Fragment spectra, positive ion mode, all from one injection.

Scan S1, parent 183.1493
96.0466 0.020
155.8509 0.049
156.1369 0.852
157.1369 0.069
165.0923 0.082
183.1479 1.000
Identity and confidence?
Ion formula C10H19N2O+; adduct and structure open. RT = 3.3 min.
Annotated peaks: 183.1479 precursor; 156.1369 C9H18NO+ (loss of HCN)

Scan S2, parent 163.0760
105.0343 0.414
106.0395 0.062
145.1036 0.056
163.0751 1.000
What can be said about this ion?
Ion formula C10H11O2+; adduct and structure open. RT = 4.0 min.
Annotated peaks: 163.0751 precursor; 105.0343 C7H5O+ (loss of C3H6O)
Chance of each structure: 0.38 Allyl benzoate, C=CCOC(=O)c1ccccc1 as [M+H]+; 0.11 Benzoylacetone, CC(=O)CC(=O)c1ccccc1 as [M+H]+; 0.06 3-hydroxypropyl benzoate, O=C(OCCCO)c1ccccc1 as [M+H-H2O]+; 0.45 something else

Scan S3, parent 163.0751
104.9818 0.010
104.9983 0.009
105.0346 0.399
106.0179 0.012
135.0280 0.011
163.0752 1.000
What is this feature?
Ion formula C10H11O2+; adduct and structure open. May be an in-source fragment. RT = 4.1 min.
Annotated peaks: 163.0752 precursor; 105.0346 C7H5O+ (loss of C3H6O)

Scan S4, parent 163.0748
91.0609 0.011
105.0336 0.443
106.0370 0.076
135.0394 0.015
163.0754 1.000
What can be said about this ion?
Ion formula C10H11O2+; adduct and structure open. RT = 6.0 min.
Annotated peaks: 163.0754 precursor; 105.0336 C7H5O+ (loss of C3H6O)
Chance of each structure: 0.38 Allyl benzoate, C=CCOC(=O)c1ccccc1 as [M+H]+; 0.11 Benzoylacetone, CC(=O)CC(=O)c1ccccc1 as [M+H]+; 0.06 3-hydroxypropyl benzoate, O=C(OCCCO)c1ccccc1 as [M+H-H2O]+; 0.45 something else

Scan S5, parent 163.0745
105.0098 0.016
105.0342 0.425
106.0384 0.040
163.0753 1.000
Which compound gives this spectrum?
Ion formula C10H11O2+; adduct and structure open. RT = 6.1 min.
Annotated peaks: 163.0753 precursor; 105.0342 C7H5O+ (loss of C3H6O)
Chance of each structure: 0.38 Allyl benzoate, C=CCOC(=O)c1ccccc1 as [M+H]+; 0.11 Benzoylacetone, CC(=O)CC(=O)c1ccccc1 as [M+H]+; 0.06 3-hydroxypropyl benzoate, O=C(OCCCO)c1ccccc1 as [M+H-H2O]+; 0.45 something else

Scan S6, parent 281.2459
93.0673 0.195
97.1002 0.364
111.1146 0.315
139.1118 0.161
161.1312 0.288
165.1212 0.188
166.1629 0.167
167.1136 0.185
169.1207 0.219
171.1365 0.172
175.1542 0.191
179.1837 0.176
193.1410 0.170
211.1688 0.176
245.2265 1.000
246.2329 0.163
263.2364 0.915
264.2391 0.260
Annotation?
Ion formula C18H33O2+; adduct and structure open. RT = 6.1 min.
Annotated peaks: 263.2364 C18H31O+ (loss of H2O); 245.2265 C18H29+ (loss of 2 H2O); 211.1688 C13H23O2+ (loss of C5H10); 171.1365 C10H19O2+; 169.1207 C10H17O2+; 139.1118 C9H15O+; 97.1002 C7H13+

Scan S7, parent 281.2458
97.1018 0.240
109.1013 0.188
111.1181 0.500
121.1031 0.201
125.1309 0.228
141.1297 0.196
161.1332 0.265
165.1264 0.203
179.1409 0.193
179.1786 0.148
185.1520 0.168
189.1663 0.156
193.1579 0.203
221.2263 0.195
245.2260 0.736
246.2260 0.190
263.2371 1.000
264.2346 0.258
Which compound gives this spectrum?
Ion formula C18H33O2+; adduct and structure open. Likely class: Fatty Acyls. RT = 6.2 min.
Annotated peaks: 263.2371 C18H31O+ (loss of H2O); 245.2260 C18H29+ (loss of 2 H2O); 221.2263 C16H29+ (loss of C2H4O2); 193.1579 C13H21O+ (loss of C5H12O); 185.1520 C11H21O2+ (loss of C7H12); 179.1786 C13H23+; 165.1264 C11H17O+; 125.1309 C9H17+; 111.1181 C8H15+; 109.1013 C8H13+; 97.1018 C7H13+

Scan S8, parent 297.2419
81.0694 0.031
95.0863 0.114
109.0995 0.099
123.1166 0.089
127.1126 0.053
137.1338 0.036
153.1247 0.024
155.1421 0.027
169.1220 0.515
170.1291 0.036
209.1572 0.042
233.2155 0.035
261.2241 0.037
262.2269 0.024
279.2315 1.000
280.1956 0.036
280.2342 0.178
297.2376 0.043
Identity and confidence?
Ion formula C18H33O3+; adduct and structure open. RT = 6.4 min.
Annotated peaks: 279.2315 C18H31O2+ (loss of H2O); 169.1220 C10H17O2+; 127.1126 C8H15O+; 123.1166 C9H15+; 109.0995 C8H13+; 95.0863 C7H11+

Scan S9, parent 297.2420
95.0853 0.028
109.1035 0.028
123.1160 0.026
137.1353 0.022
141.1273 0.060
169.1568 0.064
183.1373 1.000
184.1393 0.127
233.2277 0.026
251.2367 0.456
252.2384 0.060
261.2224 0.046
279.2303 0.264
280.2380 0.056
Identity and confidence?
C18H33O3+; most likely C18H32O3 as [M+H]+. No structure assigned. RT = 6.4 min.
Annotated peaks: 279.2303 C18H31O2+ (loss of H2O); 261.2224 C18H29O+ (loss of 2 H2O); 251.2367 C17H31O+ (loss of CH2O2); 183.1373 C11H19O2+; 141.1273 C9H17O+

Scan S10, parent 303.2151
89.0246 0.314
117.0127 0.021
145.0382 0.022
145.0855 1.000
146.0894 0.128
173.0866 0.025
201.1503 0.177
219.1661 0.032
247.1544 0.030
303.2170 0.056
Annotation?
C16H31O5+; most likely C16H30O5 as [M+H]+. No structure assigned. Likely class: Fatty Acyls. RT = 6.7 min.
Annotated peaks: 303.2170 precursor; 201.1503 C11H21O3+; 145.0855 C7H13O3+; 89.0246 C3H5O3+
Chance of each structure for C16H30O5 [M+H]+: 0.50 dibutyl 2-butoxybutanedioate, CCCCOC(=O)CC(OCCCC)C(=O)OCCCC; 0.15 bis(2-methylpropyl) 2-(2-methylpropoxy)butanedioate, CC(C)COC(=O)CC(OCC(C)C)C(=O)OCC(C)C; 0.35 something else

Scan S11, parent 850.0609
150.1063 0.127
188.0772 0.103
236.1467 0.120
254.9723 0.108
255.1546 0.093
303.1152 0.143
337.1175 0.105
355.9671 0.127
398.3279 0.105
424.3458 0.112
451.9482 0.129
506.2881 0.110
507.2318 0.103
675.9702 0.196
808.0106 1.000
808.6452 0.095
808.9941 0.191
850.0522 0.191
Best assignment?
No annotation. RT = 7.1 min

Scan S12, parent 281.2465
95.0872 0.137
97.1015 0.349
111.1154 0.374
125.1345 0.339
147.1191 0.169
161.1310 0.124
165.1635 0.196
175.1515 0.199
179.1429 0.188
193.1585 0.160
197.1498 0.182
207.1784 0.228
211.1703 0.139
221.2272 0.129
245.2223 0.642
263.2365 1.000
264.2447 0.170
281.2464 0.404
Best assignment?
Ion formula C18H33O2+; adduct and structure open. Likely class: Fatty Acyls. RT = 7.3 min.
Annotated peaks: 281.2464 precursor; 263.2365 C18H31O+ (loss of H2O); 221.2272 C16H29+ (loss of C2H4O2); 211.1703 C13H23O2+ (loss of C5H10); 193.1585 C13H21O+ (loss of C5H12O); 179.1429 C12H19O+; 165.1635 C12H21+; 111.1154 C8H15+; 97.1015 C7H13+; 95.0872 C7H11+

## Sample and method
Sample origin: Homo sapiens
Acquired on: maXis
Clinical group: deceased
Material: skin swab
Treatment: decomposition of donor body outdoors
Extract: 80% methanol
Method: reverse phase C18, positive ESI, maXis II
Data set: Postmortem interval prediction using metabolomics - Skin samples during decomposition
